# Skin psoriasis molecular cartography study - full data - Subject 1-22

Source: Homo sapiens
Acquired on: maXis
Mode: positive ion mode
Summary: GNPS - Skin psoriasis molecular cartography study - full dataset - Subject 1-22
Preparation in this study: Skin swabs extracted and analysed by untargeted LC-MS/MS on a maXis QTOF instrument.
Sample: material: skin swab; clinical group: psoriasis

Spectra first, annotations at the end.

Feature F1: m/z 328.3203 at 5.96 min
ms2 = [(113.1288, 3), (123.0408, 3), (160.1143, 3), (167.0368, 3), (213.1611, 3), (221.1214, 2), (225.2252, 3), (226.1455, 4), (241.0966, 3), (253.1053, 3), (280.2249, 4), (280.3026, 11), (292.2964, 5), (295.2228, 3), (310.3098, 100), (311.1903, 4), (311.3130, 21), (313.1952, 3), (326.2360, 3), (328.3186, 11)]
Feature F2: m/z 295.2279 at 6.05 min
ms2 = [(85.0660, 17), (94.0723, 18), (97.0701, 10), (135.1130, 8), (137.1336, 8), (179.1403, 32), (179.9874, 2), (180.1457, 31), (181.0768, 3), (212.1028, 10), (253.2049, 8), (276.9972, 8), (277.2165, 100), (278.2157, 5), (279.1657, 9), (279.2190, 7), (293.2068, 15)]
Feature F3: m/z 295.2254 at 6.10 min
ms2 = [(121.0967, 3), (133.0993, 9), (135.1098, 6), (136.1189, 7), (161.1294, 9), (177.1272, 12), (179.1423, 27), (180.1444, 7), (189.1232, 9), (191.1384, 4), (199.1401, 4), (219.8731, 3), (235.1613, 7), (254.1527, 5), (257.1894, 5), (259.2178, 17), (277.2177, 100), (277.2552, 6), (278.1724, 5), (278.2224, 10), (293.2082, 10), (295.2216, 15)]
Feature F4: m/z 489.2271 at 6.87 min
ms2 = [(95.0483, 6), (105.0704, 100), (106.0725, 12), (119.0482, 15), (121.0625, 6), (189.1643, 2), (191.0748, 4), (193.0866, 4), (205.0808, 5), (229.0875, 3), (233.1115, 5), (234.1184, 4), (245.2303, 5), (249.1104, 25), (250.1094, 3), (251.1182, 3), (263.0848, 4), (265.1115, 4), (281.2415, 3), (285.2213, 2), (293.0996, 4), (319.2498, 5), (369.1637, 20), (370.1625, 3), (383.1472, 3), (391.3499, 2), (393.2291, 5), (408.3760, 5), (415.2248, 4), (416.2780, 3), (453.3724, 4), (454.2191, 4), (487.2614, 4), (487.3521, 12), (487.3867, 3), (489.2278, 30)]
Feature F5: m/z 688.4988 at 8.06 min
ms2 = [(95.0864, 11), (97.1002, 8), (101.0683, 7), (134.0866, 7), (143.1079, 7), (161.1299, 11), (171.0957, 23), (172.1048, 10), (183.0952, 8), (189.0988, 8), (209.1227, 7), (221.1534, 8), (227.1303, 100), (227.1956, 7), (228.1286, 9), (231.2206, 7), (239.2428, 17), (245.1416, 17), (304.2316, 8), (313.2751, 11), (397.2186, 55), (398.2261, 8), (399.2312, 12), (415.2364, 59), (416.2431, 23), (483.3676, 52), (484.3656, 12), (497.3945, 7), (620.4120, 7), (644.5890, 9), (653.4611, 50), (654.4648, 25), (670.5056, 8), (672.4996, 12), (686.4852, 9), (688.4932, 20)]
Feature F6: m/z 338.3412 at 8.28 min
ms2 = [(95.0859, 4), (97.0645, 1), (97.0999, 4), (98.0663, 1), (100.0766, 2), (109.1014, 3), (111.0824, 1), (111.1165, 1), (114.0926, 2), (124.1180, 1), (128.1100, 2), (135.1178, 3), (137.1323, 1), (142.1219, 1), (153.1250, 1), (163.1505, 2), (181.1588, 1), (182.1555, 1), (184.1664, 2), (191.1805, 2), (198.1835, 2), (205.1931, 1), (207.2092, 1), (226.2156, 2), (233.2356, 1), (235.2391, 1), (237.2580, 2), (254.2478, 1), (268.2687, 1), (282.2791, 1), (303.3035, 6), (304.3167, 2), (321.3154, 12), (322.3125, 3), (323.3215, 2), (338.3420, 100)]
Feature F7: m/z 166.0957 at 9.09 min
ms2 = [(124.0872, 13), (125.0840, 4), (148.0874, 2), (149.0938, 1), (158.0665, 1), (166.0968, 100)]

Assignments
F1 (328.3203): Ion formula C20H42NO2+; adduct and structure open.
Possible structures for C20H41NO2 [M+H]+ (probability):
  N,N-Dimethylsphingosine, CCCCCCCCCCCCCC=CC(O)C(CO)N(C)C 17%
  2-(methylamino)nonadec-4-ene-1,3-diol, CCCCCCCCCCCCCCC=CC(O)C(CO)NC 4%
  NAE 18:0, CCCCCCCCCCCCCCCCCC(=O)NCCO 4%
  not listed 75%
F2 (295.2279): C18H31O3+; most likely C18H30O3 as [M+H]+. No structure assigned.
F3 (295.2254): Fragment formulas: 277.2177 C18H29O2+, 179.1423 C12H19O+. Ion formula C18H31O3+; adduct and structure open. Confidence 0.97.
F4 (489.2271): Ion formula C30H33O6+; adduct and structure open. This ion alone may not settle the call. Confidence 0.90.
F5 (688.4988): Ion formula C37H70NO10+; adduct and structure open. Class: Glycerolipids.
F6 (338.3412): Ion formula C22H44NO+; adduct and structure open.
F7 (166.0957): C8H12N3O+; most likely C8H11N3O as [M+H]+. No structure assigned.
Possible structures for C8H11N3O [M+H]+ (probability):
  N-(4,6-dimethylpyrimidin-2-yl)acetamide, CC(=O)Nc1nc(C)cc(C)n1 35%
  N-(2,4-diaminophenyl)acetamide, CC(=O)Nc1ccc(N)cc1N 5%
  not listed 60%
